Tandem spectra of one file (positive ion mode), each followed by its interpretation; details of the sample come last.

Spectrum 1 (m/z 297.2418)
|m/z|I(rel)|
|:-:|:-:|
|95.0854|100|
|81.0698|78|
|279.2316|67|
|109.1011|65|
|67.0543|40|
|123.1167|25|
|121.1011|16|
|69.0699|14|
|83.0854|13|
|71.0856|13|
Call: The ion is C18H33O3+. Possibly formed in the source. RT 6.9 min.
Fragment ions: 67.0543: C5H7+; 69.0699: C5H9+; 71.0856: C5H11+; 81.0698: C6H9+; 83.0854: C6H11+; 95.0854: C7H11+; 109.1011: C8H13+; 121.1011: C9H13+; 123.1167: C9H15+; 279.2316: C18H31O2+

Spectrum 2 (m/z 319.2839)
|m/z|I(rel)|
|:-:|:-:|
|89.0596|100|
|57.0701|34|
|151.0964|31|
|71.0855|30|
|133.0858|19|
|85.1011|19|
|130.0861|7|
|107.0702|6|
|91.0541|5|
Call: Triethylene Glycol Monododecyl Ether, C18H38O4, [M+H]+, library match (level 2). SMILES CCCCCCCCCCCCOCCOCCOCCO Chain isomers are possible. RT 6.7 min.
Fragment ions: 57.0701: C4H9+; 71.0855: C5H11+; 85.1011: C6H13+; 107.0702: C4H11O3+; 151.0964: C6H15O4+

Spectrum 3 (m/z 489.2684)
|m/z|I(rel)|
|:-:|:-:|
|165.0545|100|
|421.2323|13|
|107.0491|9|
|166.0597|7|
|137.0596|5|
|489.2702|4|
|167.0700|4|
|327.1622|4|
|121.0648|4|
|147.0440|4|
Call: No confident match or formula. RT 6.7 min.

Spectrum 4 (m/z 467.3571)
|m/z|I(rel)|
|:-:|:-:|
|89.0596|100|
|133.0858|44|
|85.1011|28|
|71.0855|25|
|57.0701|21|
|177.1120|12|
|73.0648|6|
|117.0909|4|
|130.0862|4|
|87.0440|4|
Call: The ion is C24H51O8+. Likely class: Organooxygen compounds. RT 6.5 min.
Fragment ions: 57.0701: C4H9+; 71.0855: C5H11+; 73.0648: C4H9O+; 85.1011: C6H13+; 89.0596: C4H9O2+; 133.0858: C6H13O3+; 177.1120: C8H17O4+

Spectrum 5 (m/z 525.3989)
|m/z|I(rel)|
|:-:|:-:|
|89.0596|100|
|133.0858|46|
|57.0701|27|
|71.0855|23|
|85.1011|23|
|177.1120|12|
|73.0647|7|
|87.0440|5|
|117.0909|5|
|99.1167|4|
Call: The ion is C27H57O9+. Likely class: Organooxygen compounds. RT 6.9 min.
Fragment ions: 57.0701: C4H9+; 71.0855: C5H11+; 73.0647: C4H9O+; 85.1011: C6H13+; 87.0440: C4H7O2+; 89.0596: C4H9O2+; 117.0909: C6H13O2+; 133.0858: C6H13O3+; 177.1120: C8H17O4+

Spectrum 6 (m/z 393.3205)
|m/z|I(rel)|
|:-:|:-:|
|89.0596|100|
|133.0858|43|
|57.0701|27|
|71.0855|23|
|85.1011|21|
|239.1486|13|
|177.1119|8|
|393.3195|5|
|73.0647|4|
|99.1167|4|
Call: The ion is C21H45O6+. Likely class: Organooxygen compounds. RT 6.9 min.
Fragment ions: 57.0701: C4H9+; 71.0855: C5H11+; 73.0647: C4H9O+; 85.1011: C6H13+; 239.1486: C10H23O6+; 393.3195: C21H45O6+ precursor

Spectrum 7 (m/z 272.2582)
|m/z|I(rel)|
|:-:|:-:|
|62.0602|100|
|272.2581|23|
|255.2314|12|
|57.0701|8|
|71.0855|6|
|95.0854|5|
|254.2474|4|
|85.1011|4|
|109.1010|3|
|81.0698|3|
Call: Neutral formula C16H33NO2 ([M+H]+); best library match Myristoyl Ethanolamide, SMILES C(O)CNC(=O)CCCCCCCCCCCCC. The spectrum does not place double bonds or branches. Belongs to Organonitrogen compounds. RT 6.7 min.
Fragment ions: 57.0701: C4H9+; 62.0602: C2H8NO+; 71.0855: C5H11+; 81.0698: C6H9+; 85.1011: C6H13+; 95.0854: C7H11+; 254.2474: C16H32NO+; 272.2581: C16H34NO2+ precursor

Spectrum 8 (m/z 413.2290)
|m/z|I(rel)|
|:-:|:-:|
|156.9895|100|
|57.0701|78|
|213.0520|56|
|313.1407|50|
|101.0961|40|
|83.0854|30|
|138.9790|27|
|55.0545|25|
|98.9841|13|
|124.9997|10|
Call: Ion C18H38O8P+, likely [M+H]+ of C18H37O8P; structure open. RT 6.7 min.
Chance of each structure for C18H37O8P [M+H]+: CCCCOCCOP(=O)(OCCOCCCC)OCC(=O)OCCCC (in silico) (17%); not listed (83%)
Fragment ions: 55.0545: C4H7+; 57.0701: C4H9+; 83.0854: C6H11+; 98.9841: H4O4P+; 101.0961: C6H13O+; 124.9997: C2H6O4P+; 138.9790: C2H4O5P+; 156.9895: C2H6O6P+; 213.0520: C6H14O6P+; 313.1407: C12H26O7P+

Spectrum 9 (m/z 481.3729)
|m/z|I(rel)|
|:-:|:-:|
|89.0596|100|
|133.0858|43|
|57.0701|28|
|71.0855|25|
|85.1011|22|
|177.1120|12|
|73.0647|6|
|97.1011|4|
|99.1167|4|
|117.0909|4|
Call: The ion is C25H53O8+. Likely class: Organooxygen compounds. RT 6.9 min.
Fragment ions: 57.0701: C4H9+; 71.0855: C5H11+; 73.0647: C4H9O+; 85.1011: C6H13+; 89.0596: C4H9O2+; 97.1011: C7H13+; 133.0858: C6H13O3+; 177.1120: C8H17O4+

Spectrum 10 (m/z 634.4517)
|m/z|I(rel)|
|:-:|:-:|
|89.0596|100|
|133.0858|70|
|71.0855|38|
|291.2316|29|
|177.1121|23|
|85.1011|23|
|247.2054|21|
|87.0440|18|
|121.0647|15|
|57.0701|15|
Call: C33H60O10, seen as [M+NH4]+. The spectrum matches Nonoxynol-9, C(COCCO)OCCOCCOCCOCCOCCOCCOCCOc1ccc(CCCCCCCCC)cc1 (MSI level 2). Compound class: Phenol ethers. RT 7.1 min.
Fragment ions: 57.0701: C4H9+ (piece *CCCC); 71.0855: C5H11+ (piece *CCCCC); 85.1011: C6H13+ (piece *CCCCCC); 87.0440: C4H7O2+; 89.0596: C4H9O2+ (piece *CCOCCO); 121.0647: C8H9O+; 133.0858: C6H13O3+ (piece *CCOCCOCCO); 177.1121: C8H17O4+ (piece *CCOCCOCCOCCO); 247.2054: C17H27O+ (piece *CCOc1ccc(CCCCCCCCC)cc1); 291.2316: C19H31O2+ (piece *CCOCCOc1ccc(CCCCCCCCC)cc1)

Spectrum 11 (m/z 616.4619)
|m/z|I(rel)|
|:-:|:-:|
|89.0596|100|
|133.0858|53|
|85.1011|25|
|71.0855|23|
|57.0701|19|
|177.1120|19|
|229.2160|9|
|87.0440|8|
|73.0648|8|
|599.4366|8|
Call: The ion is C30H66NO11+. Likely class: Organooxygen compounds. RT 6.6 min.
Fragment ions: 57.0701: C4H9+; 71.0855: C5H11+; 73.0648: C4H9O+; 85.1011: C6H13+; 87.0440: C4H7O2+; 89.0596: C4H9O2+; 133.0858: C6H13O3+; 177.1120: C8H17O4+; 229.2160: C14H29O2+; 599.4366: C30H63O11+

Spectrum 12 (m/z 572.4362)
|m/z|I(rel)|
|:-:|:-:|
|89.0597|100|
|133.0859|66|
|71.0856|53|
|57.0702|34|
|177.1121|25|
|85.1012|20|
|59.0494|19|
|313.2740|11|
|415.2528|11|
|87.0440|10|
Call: The ion is C28H62NO10+. Likely class: Organooxygen compounds. RT 6.4 min.
Fragment ions: 57.0702: C4H9+; 59.0494: C3H7O+; 71.0856: C5H11+; 85.1012: C6H13+; 87.0440: C4H7O2+; 89.0597: C4H9O2+; 133.0859: C6H13O3+; 177.1121: C8H17O4+; 313.2740: C19H37O3+; 415.2528: C18H39O10+

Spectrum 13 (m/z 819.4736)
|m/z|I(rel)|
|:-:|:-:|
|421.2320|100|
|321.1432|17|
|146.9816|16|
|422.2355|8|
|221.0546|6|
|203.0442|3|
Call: The ion is C36H78NaO14P2+. Likely class: Organic phosphoric acids and derivatives. RT 6.8 min.
Fragment ions: 221.0546: C6H15NaO5P+; 321.1432: C12H27NaO6P+; 421.2320: C18H39NaO7P+

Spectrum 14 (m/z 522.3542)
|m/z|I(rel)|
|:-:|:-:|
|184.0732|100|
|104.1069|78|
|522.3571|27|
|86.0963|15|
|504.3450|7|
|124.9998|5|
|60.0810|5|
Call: Lipid: LPC 18:1 (C26H52NO7P, [M+H]+). RT 6.6 min.
Fragment ions: 60.0810: C3H10N+; 86.0963: C5H12N+; 104.1069: C5H14NO+; 124.9998: C2H6O4P+; 184.0732: C5H15NO4P+; 504.3450: C26H51NO6P+; 522.3571: C26H53NO7P+ precursor

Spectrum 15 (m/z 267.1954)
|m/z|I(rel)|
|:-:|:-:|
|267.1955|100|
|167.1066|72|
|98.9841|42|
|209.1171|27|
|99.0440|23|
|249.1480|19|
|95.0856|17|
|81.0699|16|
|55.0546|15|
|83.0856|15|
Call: The ion is C16H27O3+. RT 6.6 min.
Fragment ions: 55.0546: C4H7+; 81.0699: C6H9+; 83.0856: C6H11+; 95.0856: C7H11+; 99.0440: C5H7O2+; 167.1066: C10H15O2+; 209.1171: C12H17O3+; 267.1955: C16H27O3+ precursor

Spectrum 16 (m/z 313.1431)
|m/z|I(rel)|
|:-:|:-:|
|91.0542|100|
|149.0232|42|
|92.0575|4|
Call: [M+H]+ of C19H20O4: Benzyl butyl phthalate, CCCCOC(=O)c1ccccc1C(=O)OCc1ccccc1, or an isomer much like it. Likely class: Benzene and substituted derivatives. RT 7.1 min.
Chance of each structure for C19H20O4 [M+H]+: Benzyl butyl phthalate, CCCCOC(=O)c1ccccc1C(=O)OCc1ccccc1 (40%); not listed (60%)
Fragment ions: 91.0542: C7H7+; 149.0232: C8H5O3+

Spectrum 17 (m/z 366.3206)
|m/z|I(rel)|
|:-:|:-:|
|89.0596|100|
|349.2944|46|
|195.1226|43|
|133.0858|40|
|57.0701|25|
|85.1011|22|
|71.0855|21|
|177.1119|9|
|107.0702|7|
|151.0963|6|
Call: Ion C19H44NO5+, likely [M+NH4]+ of C19H40O5; structure open. Likely class: Organooxygen compounds. RT 6.9 min.
Chance of each structure for C19H40O5 [M+NH4]+: 2-[2-[2-(2-undecoxyethoxy)ethoxy]ethoxy]ethanol, CCCCCCCCCCCOCCOCCOCCOCCO (50%); 2-[2-[2-[2-(9-methyldecoxy)ethoxy]ethoxy]ethoxy]ethanol, CC(C)CCCCCCCCOCCOCCOCCOCCO (4%); not listed (46%)
Fragment ions: 57.0701: C4H9+; 71.0855: C5H11+; 85.1011: C6H13+; 107.0702: C4H11O3+; 151.0963: C6H15O4+; 195.1226: C8H19O5+; 349.2944: C19H41O5+

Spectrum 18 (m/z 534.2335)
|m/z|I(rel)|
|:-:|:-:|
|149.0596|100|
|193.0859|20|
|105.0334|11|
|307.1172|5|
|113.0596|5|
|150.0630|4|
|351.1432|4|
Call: Ion C27H36NO10+, likely [M+NH4]+ of C27H32O10; structure open. Likely class: Benzene and substituted derivatives. RT 6.4 min.
Chance of each structure for C27H32O10 [M+NH4]+: O=C(CCCC(=O)OCCOCCOC(=O)c1ccccc1)OCCOCCOC(=O)c1ccccc1 (in silico) (20%); not listed (80%)
Fragment ions: 105.0334: C7H5O+; 113.0596: C6H9O2+; 149.0596: C9H9O2+; 193.0859: C11H13O3+; 307.1172: C16H19O6+

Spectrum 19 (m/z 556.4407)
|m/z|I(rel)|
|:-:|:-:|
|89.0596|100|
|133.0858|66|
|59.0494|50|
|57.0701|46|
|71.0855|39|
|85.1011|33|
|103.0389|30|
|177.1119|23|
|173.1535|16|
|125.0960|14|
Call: The ion is C28H62NO9+. Likely class: Organooxygen compounds. RT 6.9 min.
Fragment ions: 57.0701: C4H9+; 59.0494: C3H7O+; 71.0855: C5H11+; 85.1011: C6H13+; 89.0596: C4H9O2+; 103.0389: C4H7O3+; 125.0960: C8H13O+; 133.0858: C6H13O3+; 173.1535: C10H21O2+; 177.1119: C8H17O4+

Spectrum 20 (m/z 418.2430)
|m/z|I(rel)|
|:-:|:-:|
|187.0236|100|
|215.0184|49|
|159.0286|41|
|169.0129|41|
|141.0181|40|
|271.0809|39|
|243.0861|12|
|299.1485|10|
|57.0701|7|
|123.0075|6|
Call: Ion C20H36NO8+, likely [M+NH4]+ of C20H32O8; structure open. Likely class: Carboxylic acids and derivatives. RT 7.0 min.
Fragment ions: 57.0701: C4H9+; 141.0181: C6H5O4+; 159.0286: C6H7O5+; 169.0129: C7H5O5+; 187.0236: C7H7O6+; 215.0184: C8H7O7+; 243.0861: C11H15O6+; 299.1485: C15H23O6+

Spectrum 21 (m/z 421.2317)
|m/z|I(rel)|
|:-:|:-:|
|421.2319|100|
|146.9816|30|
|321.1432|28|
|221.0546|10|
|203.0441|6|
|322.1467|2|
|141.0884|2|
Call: Ion C18H39NaO7P+, likely [M+Na]+ of C18H39O7P; structure open. Likely class: Organic phosphoric acids and derivatives. RT 6.9 min.
Chance of each structure for C18H39O7P [M+Na]+: Tri(butoxyethyl)phosphate, CCCCOCCOP(=O)(OCCOCCCC)OCCOCCCC (17%); not listed (83%)
Fragment ions: 141.0884: C6H14NaO2+; 146.9816: C2H5NaO4P+; 203.0441: C6H13NaO4P+; 221.0546: C6H15NaO5P+; 321.1432: C12H27NaO6P+; 421.2319: C18H39NaO7P+ precursor

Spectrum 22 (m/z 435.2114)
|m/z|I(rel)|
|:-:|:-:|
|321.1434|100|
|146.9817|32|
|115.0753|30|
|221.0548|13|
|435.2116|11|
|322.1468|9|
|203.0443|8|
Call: Ion C18H37NaO8P+, likely [M+Na]+ of C18H37O8P; structure open. Likely class: Organic phosphoric acids and derivatives. RT 6.4 min.
Chance of each structure for C18H37O8P [M+Na]+: bis(2-butoxyethyl) 2-(4-oxobutoxy)ethyl phosphate, CCCCOCCOP(=O)(OCCOCCCC)OCCOCCCC=O (11%); CCCCOCCOP(=O)(OCCOCCCC)OCCOC(=O)CCC (in silico) (8%); CCCCOCCOP(=O)(OCCOCCCC)OCCOC(=O)C(C)C (in silico) (3%); not listed (78%)
Fragment ions: 115.0753: C6H11O2+; 146.9817: C2H5NaO4P+; 203.0443: C6H13NaO4P+; 221.0548: C6H15NaO5P+; 321.1434: C12H27NaO6P+; 435.2116: C18H37NaO8P+ precursor

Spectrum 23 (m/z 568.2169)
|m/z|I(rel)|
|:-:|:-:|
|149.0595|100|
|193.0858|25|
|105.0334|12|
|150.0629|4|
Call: Ion C30H34NO10+, likely [M+NH4]+ of C30H30O10; structure open. RT 6.7 min.
Chance of each structure for C30H30O10 [M+NH4]+: O=C(OCCOCCOC(=O)c1ccccc1C(=O)OCCOCCOC(=O)c1ccccc1)c1ccccc1 (in silico) (19%); not listed (81%)
Fragment ions: 105.0334: C7H5O+; 149.0595: C9H9O2+; 193.0858: C11H13O3+

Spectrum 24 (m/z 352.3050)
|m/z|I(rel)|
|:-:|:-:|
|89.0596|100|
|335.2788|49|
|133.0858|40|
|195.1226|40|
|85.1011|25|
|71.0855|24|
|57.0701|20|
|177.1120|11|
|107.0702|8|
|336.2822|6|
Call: Ion C18H42NO5+, likely [M+NH4]+ of C18H38O5; structure open. Likely class: Organooxygen compounds. RT 6.5 min.
Chance of each structure for C18H38O5 [M+NH4]+: 2-[2-[2-(2-decoxyethoxy)ethoxy]ethoxy]ethanol, CCCCCCCCCCOCCOCCOCCOCCO (37%); 2-[2-[2-[2-(8-methylnonoxy)ethoxy]ethoxy]ethoxy]ethanol, CC(C)CCCCCCCOCCOCCOCCOCCO (5%); not listed (58%)
Fragment ions: 57.0701: C4H9+; 71.0855: C5H11+; 85.1011: C6H13+; 107.0702: C4H11O3+; 195.1226: C8H19O5+; 335.2788: C18H39O5+

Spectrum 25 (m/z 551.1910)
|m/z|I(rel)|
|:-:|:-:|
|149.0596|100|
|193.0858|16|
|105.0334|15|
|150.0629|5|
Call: The ion is C30H31O10+. Likely class: Benzene and substituted derivatives. RT 6.7 min.
Fragment ions: 105.0334: C7H5O+; 149.0596: C9H9O2+; 193.0858: C11H13O3+

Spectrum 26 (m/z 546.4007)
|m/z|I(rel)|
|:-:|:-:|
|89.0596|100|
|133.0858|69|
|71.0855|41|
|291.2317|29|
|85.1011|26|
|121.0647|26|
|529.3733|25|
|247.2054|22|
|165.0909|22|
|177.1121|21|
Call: The ion is C29H56NO8+. Likely class: Benzene and substituted derivatives. RT 7.1 min.
Fragment ions: 71.0855: C5H11+; 85.1011: C6H13+; 121.0647: C8H9O+; 165.0909: C10H13O2+; 247.2054: C17H27O+; 291.2317: C19H31O2+; 529.3733: C29H53O8+

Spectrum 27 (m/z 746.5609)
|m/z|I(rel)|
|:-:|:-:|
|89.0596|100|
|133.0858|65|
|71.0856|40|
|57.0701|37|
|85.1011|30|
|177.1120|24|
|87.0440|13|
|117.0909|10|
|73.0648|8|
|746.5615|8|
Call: Ion C37H80NO13+, likely [M+NH4]+ of C37H76O13; structure open. Likely class: Organooxygen compounds. RT 7.2 min.
Chance of each structure for C37H76O13 [M+NH4]+: CCCCCCCCCCCCCOCCOCCOCCOCCOCCOCCOCCOCCOCCOCCOCCOCCO (30%); CC(C)CCCCCCCCCCOCCOCCOCCOCCOCCOCCOCCOCCOCCOCCOCCOCCO (6%); not listed (64%)
Fragment ions: 57.0701: C4H9+; 71.0856: C5H11+; 73.0648: C4H9O+; 85.1011: C6H13+; 87.0440: C4H7O2+; 89.0596: C4H9O2+; 117.0909: C6H13O2+; 133.0858: C6H13O3+; 177.1120: C8H17O4+; 746.5615: C37H80NO13+ precursor

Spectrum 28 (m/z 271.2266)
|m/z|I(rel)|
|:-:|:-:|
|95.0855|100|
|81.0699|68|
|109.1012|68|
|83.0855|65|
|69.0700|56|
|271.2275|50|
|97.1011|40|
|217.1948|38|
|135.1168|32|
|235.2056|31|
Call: Ion C16H31O3+, likely [M+H]+ of C16H30O3; structure open. Likely class: Fatty Acyls. RT 6.4 min.
Fragment ions: 69.0700: C5H9+; 81.0699: C6H9+; 83.0855: C6H11+; 95.0855: C7H11+; 97.1011: C7H13+; 109.1012: C8H13+; 135.1168: C10H15+; 217.1948: C16H25+; 235.2056: C16H27O+; 271.2275: C16H31O3+ precursor

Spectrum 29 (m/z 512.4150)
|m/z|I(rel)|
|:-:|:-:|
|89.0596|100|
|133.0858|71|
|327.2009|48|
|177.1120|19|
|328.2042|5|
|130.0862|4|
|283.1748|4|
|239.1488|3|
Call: Ion C26H58NO8+, likely [M+NH4]+ of C26H54O8; structure open. Likely class: Organooxygen compounds. RT 7.2 min.
Chance of each structure for C26H54O8 [M+NH4]+: Dodecylheptaglycol, CCCCCCCCCCCCOCCOCCOCCOCCOCCOCCOCCO (30%); CCCCCCCCCCC(C)OCCOCCOCCOCCOCCOCCOCCO (in silico) (5%); not listed (65%)
Fragment ions: 89.0596: C4H9O2+; 133.0858: C6H13O3+; 177.1120: C8H17O4+; 327.2009: C14H31O8+

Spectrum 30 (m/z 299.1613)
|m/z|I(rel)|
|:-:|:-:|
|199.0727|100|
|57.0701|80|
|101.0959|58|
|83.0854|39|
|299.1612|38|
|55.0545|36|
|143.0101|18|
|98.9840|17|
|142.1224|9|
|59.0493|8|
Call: C12H27O6P, seen as [M+H]+. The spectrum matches Bis(2-butoxyethyl) hydrogen phosphate, C(C)CCOCCOP(=O)(O)OCCOCCCC (MSI level 2). RT 6.7 min.
Fragment ions: 55.0545: C4H7+; 57.0701: C4H9+ (piece *CCCC); 59.0493: C3H7O+; 83.0854: C6H11+; 98.9840: H4O4P+; 101.0959: C6H13O+ (piece *CCOCCCC); 143.0101: C2H8O5P+; 199.0727: C6H16O5P+ (piece *OP(=O)(O)OCCOCCCC); 299.1612: C12H28O6P+ precursor

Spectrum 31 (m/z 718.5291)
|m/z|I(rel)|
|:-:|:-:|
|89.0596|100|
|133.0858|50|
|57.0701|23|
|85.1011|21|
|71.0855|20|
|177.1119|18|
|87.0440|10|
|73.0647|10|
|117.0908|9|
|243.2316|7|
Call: Ion C35H76NO13+, likely [M+NH4]+ of C35H72O13; structure open. Likely class: Organooxygen compounds. RT 6.8 min.
Chance of each structure for C35H72O13 [M+NH4]+: CCCCCCCCCCCOCCOCCOCCOCCOCCOCCOCCOCCOCCOCCOCCOCCO (48%); not listed (52%)
Fragment ions: 57.0701: C4H9+; 71.0855: C5H11+; 73.0647: C4H9O+; 85.1011: C6H13+; 87.0440: C4H7O2+; 89.0596: C4H9O2+; 117.0908: C6H13O2+; 133.0858: C6H13O3+; 177.1119: C8H17O4+; 243.2316: C15H31O2+

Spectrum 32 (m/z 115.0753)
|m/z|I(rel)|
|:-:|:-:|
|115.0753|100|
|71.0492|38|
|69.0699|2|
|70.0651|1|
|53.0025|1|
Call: The ion is C6H11O2+. RT 6.4 min.
Fragment ions: 69.0699: C5H9+; 71.0492: C4H7O+; 115.0753: C6H11O2+ precursor

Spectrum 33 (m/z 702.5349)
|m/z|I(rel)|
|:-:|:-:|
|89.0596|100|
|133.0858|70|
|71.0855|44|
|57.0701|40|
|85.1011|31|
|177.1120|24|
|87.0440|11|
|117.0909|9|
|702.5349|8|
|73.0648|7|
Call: Ion C35H76NO12+, likely [M+NH4]+ of C35H72O12; structure open. Likely class: Organooxygen compounds. RT 7.2 min.
Chance of each structure for C35H72O12 [M+NH4]+: CCCCCCCCCCCCCOCCOCCOCCOCCOCCOCCOCCOCCOCCOCCOCCO (30%); CC(C)CCCCCCCCCCOCCOCCOCCOCCOCCOCCOCCOCCOCCOCCOCCO (8%); not listed (62%)
Fragment ions: 57.0701: C4H9+; 71.0855: C5H11+; 73.0648: C4H9O+; 85.1011: C6H13+; 87.0440: C4H7O2+; 89.0596: C4H9O2+; 117.0909: C6H13O2+; 133.0858: C6H13O3+; 177.1120: C8H17O4+; 702.5349: C35H76NO12+ precursor

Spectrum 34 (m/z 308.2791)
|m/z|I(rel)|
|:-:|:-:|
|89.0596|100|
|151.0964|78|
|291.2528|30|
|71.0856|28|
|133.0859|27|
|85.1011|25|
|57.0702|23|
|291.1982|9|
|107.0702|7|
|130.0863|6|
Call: Ion C16H38NO4+, likely [M+NH4]+ of C16H34O4; structure open. Likely class: Organooxygen compounds. RT 6.5 min.
Chance of each structure for C16H34O4 [M+NH4]+: 2-[2-(2-decoxyethoxy)ethoxy]ethanol, CCCCCCCCCCOCCOCCOCCO (49%); 2-[2-[2-(8-methylnonoxy)ethoxy]ethoxy]ethanol, CC(C)CCCCCCCOCCOCCOCCO (14%); 2-[2-[2-(3-methylnonoxy)ethoxy]ethoxy]ethanol, CCCCCCC(C)CCOCCOCCOCCO (6%); 2-[2-[2-(7-methylnonoxy)ethoxy]ethoxy]ethanol, CCC(C)CCCCCCOCCOCCOCCO (4%); not listed (27%)
Fragment ions: 57.0702: C4H9+; 71.0856: C5H11+; 85.1011: C6H13+; 107.0702: C4H11O3+; 151.0964: C6H15O4+; 291.2528: C16H35O4+

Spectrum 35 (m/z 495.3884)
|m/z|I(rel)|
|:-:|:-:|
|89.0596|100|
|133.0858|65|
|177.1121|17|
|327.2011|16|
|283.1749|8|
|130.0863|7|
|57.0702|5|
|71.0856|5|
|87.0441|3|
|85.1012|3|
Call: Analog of Laureth-5 (CCCCCCCCCCCCOCCOCCOCCOCCOCCO); mass difference +88.0524, +C4H8O2. Ion C26H55O8+, neutral C26H54O8. The scaffold is a hypothesis. RT 7.2 min.
Fragment ions: 57.0702: C4H9+; 71.0856: C5H11+; 85.1012: C6H13+; 87.0441: C4H7O2+; 89.0596: C4H9O2+; 133.0858: C6H13O3+; 177.1121: C8H17O4+; 283.1749: C12H27O7+; 327.2011: C14H31O8+

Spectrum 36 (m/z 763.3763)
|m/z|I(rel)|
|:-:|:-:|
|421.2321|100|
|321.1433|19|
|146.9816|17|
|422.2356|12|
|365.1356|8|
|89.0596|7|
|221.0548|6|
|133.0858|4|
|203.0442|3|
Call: Not annotated. RT 6.7 min.

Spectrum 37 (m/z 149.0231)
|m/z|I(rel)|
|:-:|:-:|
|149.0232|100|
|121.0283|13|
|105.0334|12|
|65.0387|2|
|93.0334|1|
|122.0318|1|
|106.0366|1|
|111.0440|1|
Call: The ion is C8H5O3+. RT 6.9 min.
Fragment ions: 65.0387: C5H5+; 93.0334: C6H5O+; 105.0334: C7H5O+; 121.0283: C7H5O2+; 149.0232: C8H5O3+ precursor

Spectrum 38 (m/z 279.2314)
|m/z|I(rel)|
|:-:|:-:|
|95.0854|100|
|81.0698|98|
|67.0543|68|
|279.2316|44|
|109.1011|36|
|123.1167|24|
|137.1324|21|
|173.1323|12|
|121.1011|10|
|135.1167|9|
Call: The ion is C18H31O2+. Likely class: Fatty Acyls. RT 6.5 min.
Fragment ions: 67.0543: C5H7+; 81.0698: C6H9+; 95.0854: C7H11+; 109.1011: C8H13+; 121.1011: C9H13+; 123.1167: C9H15+; 135.1167: C10H15+; 137.1324: C10H17+; 279.2316: C18H31O2+ precursor

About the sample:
Source given for the study: built environment
Mass spectrometer: Q Exactive
This injection: setting: teaching building; extract: 50% ethanol; material: linoleum surface swab; surface location: floor_by_exit; method: C18 positive ESI Q Exactive Plus
Study: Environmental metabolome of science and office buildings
